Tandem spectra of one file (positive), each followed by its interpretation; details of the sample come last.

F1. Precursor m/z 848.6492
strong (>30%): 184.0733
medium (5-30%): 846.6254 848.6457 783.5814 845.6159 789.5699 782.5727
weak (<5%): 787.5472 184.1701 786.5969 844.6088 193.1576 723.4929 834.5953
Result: ether phosphatidylcholine; PC O-42:6; C50H90NO7P; [M+H]+. Only the total of carbons and double bonds is known. tR 630 s.

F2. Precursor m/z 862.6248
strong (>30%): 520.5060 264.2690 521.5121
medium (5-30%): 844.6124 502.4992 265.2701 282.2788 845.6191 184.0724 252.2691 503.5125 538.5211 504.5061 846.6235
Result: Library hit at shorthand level: Hex2Cer 18:1;O2/16:0 | C46H87NO13 | [M+H]+. Compound class: dihexosylceramide. tR 632 s.
Peak assignments: 252.2691 = C17H34N+ | 264.2690 = C18H34N+ | 282.2788 = C18H36NO+ | 502.4992 = C34H64NO+ | 520.5060 = C34H66NO2+ | 844.6124 = C46H86NO12+ loss of H2O | 845.6191 = C46H87NO12+•

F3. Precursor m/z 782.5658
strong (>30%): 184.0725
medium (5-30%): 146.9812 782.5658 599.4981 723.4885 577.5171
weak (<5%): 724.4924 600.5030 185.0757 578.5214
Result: C42H82NO8P, [M+Na]+: PC 34:1 or an isomer (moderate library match). Belongs to phosphatidylcholine. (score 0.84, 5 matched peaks). tR 639 s.
Peak assignments: 146.9812 = C2H5NaO4P+ | 599.4981 = C37H68NaO4+ | 723.4885 = C39H73NaO8P+ loss of C3H9N | 782.5658 = C42H82NNaO8P+ precursor

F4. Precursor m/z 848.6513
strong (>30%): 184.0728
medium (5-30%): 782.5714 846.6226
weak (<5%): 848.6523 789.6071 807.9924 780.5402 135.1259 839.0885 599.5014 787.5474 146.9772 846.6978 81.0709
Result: Likely formula C50H90NO7P ([M+H]+, ion C50H91NO7P+). Likely class: Glycerophospholipids. Estimated probability 0.94. tR 647 s.

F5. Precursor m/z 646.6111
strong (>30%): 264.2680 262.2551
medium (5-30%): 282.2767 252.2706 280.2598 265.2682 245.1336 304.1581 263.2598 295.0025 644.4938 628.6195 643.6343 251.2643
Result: [M+H]+ of Cer 18:1;O2/24:2, C42H79NO3 (rule-based lipid annotation). tR 661 s.
Peak assignments: 264.2680 = C18H34N+

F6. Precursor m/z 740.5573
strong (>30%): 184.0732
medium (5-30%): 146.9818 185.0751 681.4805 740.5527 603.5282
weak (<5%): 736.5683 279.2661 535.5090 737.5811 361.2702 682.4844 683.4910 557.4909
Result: Ion formula C40H80NNaO7P+; adduct and structure open. Likely class: Glycerophospholipids. Estimated probability 0.93. tR 691 s.
Peak assignments: 146.9818 = C2H5NaO4P+ | 535.5090 = C35H67O3+ | 603.5282 = C37H72NaO4+ | 681.4805 = C37H71NaO7P+ loss of C3H9N | 740.5527 = C40H80NNaO7P+ precursor

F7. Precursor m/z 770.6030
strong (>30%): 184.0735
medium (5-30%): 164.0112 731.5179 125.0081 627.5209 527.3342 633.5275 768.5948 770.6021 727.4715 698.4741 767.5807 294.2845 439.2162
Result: Lipid: PC O-36:3 (C44H84NO7P, [M+H]+). Sum composition; the individual chains are not resolved. tR 702 s.
Peak assignments: 164.0112 = C4H7NO4P+

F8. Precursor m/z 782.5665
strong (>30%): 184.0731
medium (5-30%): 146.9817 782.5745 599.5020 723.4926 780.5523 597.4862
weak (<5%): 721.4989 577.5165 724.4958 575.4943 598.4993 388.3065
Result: Ion formula C42H82NNaO8P+; adduct and structure open. Likely class: Glycerophospholipids. Estimated probability 0.97. tR 705 s.
Peak assignments: 146.9817 = C2H5NaO4P+ | 723.4926 = C39H73NaO8P+ loss of C3H9N

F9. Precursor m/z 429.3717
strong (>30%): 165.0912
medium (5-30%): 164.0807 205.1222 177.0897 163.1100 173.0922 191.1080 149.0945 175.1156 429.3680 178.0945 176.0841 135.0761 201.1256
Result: Ion formula C29H49O2+; adduct and structure open. Estimated probability 0.99. tR 706 s.
Peak assignments: 165.0912 = C10H13O2+ | 177.0897 = C11H13O2+ | 205.1222 = C13H17O2+ | 429.3680 = C29H49O2+ precursor

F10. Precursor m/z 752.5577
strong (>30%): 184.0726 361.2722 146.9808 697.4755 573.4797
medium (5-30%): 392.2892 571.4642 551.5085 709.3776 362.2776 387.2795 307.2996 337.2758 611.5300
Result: Ion formula C43H79NO7P+; adduct and structure open. Likely class: Glycerophospholipids. Estimated probability 0.91. tR 731 s.
Peak assignments: 307.2996 = C21H39O+ | 337.2758 = C24H35N+• | 361.2722 = C23H37O3+ | 392.2892 = C24H40O4+•

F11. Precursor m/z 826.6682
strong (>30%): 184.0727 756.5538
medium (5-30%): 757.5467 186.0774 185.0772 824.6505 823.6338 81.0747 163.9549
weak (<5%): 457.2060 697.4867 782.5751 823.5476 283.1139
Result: Lipid: PC O-40:3 (C48H92NO7P, [M+H]+). Sum composition; the individual chains are not resolved. tR 733 s.

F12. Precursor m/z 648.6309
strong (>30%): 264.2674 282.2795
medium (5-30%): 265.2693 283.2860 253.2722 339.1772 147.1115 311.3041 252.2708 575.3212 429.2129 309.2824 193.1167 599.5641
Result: Level 3: Cer 18:1;O2/24:1 | C42H81NO3 | [M+H]+. Double-bond positions are not determined. tR 736 s.
Peak assignments: 264.2674 = C18H34N+ | 282.2795 = C18H36NO+

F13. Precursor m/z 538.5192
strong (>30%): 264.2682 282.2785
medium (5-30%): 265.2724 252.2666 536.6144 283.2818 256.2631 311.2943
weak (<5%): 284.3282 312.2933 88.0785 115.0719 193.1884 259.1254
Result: [M+H]+ of Cer 18:1;O2/16:0, C34H67NO3 (rule-based lipid annotation). Double-bond positions are not determined. tR 747 s.
Peak assignments: 252.2666 = C17H34N+ | 256.2631 = C16H34NO+ | 264.2682 = C18H34N+ | 282.2785 = C18H36NO+ | 311.2943 = C20H39O2+

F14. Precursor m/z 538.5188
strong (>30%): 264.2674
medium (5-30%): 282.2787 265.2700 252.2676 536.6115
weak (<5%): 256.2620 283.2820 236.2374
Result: Fragments are those of a ceramide. Mass fits Cer 18:1;O2/16:0, C34H67NO3, as [M+H]+. tR 748 s.
Peak assignments: 252.2676 = C17H34N+ | 256.2620 = C16H34NO+ | 264.2674 = C18H34N+ | 282.2787 = C18H36NO+

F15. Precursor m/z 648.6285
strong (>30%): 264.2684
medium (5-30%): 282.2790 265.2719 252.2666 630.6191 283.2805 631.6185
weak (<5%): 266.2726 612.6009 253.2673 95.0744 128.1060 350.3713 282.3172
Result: Cer 18:1;O2/24:1, C42H81NO3, [M+H]+; ceramide by its class-specific fragments. tR 751 s.
Peak assignments: 264.2684 = C18H34N+ | 282.2790 = C18H36NO+ | 630.6191 = C42H80NO2+ loss of H2O

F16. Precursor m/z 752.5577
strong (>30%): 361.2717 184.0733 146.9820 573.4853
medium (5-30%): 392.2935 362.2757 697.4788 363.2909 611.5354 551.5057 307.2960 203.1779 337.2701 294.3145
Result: Ion formula C43H79NO7P+; adduct and structure open. Likely class: Glycerophospholipids. Estimated probability 0.91. tR 786 s.
Peak assignments: 203.1779 = C15H23+ | 294.3145 = C20H40N+ | 361.2717 = C23H37O3+ | 363.2909 = C26H37N+• | 392.2935 = C27H38NO+ | 551.5057 = C38H65NO+• | 573.4853 = C37H65O4+ | 611.5354 = C41H71O3+

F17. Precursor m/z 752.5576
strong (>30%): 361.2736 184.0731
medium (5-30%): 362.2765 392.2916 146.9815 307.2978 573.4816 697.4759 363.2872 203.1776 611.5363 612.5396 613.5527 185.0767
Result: Ion formula C43H79NO7P+; adduct and structure open. Likely class: Glycerophospholipids. Estimated probability 0.99. tR 787 s.
Peak assignments: 307.2978 = C21H39O+ | 361.2736 = C23H37O3+ | 363.2872 = C23H39O3+ | 392.2916 = C20H43NO4P+ | 611.5363 = C41H71O3+ | 613.5527 = C41H73O3+

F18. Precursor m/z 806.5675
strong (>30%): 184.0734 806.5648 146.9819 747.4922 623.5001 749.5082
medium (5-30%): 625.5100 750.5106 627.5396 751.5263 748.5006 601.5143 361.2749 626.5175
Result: Likely formula C46H80NO8P ([M+H]+, ion C46H81NO8P+). Likely class: Glycerophospholipids. Estimated probability 0.90. tR 788 s.
Peak assignments: 361.2749 = C26H35N+• | 747.4922 = C43H72O8P+ loss of C3H9N | 748.5006 = C43H73O8P+• | 749.5082 = C43H74O8P+ loss of C3H7N | 751.5263 = C43H76O8P+ loss of C3H5N | 806.5648 = C46H81NO8P+ precursor

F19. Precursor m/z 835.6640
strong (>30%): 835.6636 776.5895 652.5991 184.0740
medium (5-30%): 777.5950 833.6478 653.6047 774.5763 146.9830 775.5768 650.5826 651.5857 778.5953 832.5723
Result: Likely formula C47H93N2O6P ([M+Na]+, ion C47H93N2NaO6P+). Likely class: Sphingolipids. Estimated probability 0.90. tR 793 s.
Peak assignments: 146.9830 = C4H4O4P+ | 776.5895 = C44H84NNaO6P+ loss of C3H9N | 835.6636 = C47H93N2NaO6P+ precursor

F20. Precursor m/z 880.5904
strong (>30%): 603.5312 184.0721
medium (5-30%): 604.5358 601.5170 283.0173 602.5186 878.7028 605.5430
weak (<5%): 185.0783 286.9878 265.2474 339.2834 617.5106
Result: phosphatidylinositol; PI 36:2; C45H83O13P; [M+NH4]+. tR 797 s.
Peak assignments: 601.5170 = C39H69O4+ | 603.5312 = C39H71O4+

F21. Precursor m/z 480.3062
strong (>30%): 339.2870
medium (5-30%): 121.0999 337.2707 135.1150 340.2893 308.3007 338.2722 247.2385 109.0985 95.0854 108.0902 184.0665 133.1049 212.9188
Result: lysophosphatidylethanolamine; LPE 18:1; C23H46NO7P; [M+H]+. Double-bond position and branching are not determined. tR 798 s.
Peak assignments: 95.0854 = C7H11+ | 121.0999 = C9H13+ | 339.2870 = C21H39O3+

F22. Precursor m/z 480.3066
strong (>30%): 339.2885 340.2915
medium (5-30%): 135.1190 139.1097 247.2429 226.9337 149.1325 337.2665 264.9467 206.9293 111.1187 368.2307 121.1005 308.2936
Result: lysophosphatidylethanolamine; LPE 18:1; C23H46NO7P; [M+H]+. tR 800 s.
Peak assignments: 121.1005 = C9H13+ | 149.1325 = C11H17+ | 308.2936 = C20H38NO+ | 339.2885 = C21H39O3+

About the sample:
Sample origin: Homo sapiens
Mass spectrometer: maXis
Study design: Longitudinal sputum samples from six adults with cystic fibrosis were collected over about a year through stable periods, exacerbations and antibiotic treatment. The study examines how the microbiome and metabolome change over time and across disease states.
Sample metadata: extract: ethyl acetate and methanol; method: Bruker maXis Impact II, C18 reversed-phase LC-MS/MS; material: sputum; clinical group: cystic fibrosis
Dataset: Longitudinal CF Sputum Samples
